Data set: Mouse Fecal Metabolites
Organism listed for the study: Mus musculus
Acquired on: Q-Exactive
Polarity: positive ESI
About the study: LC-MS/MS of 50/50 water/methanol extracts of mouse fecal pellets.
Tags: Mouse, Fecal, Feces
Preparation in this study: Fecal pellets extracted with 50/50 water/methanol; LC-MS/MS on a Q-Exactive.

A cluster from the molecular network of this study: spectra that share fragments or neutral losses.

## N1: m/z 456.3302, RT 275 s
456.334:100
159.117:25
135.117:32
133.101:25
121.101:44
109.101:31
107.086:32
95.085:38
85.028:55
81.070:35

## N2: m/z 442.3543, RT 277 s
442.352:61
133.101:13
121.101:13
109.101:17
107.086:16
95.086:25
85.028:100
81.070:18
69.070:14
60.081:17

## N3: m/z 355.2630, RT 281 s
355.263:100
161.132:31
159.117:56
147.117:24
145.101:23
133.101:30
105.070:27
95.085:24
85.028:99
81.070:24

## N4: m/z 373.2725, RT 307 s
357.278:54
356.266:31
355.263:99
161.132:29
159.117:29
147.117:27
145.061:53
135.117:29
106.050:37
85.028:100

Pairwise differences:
N1 = N2 +O -H2 (13.976)
N1 = N3 +CH11NO4 (101.067)
N4 = N3 +H2O (18.009)

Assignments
N2: [M+H]+ of CAR 18:1;O, C25H47NO5 (rule-based lipid annotation).
N1: Level 3: CAR 18:2;O2 | C25H45NO6 | [M+H]+. The places of the oxygens and of any double bond are not determined.
N3: Composition C24H35O2+; not identified further. Likely class: Steroids and steroid derivatives. Possibly formed in the source.
N4: Composition C24H37O3+; not identified further. Likely class: Steroids and steroid derivatives.
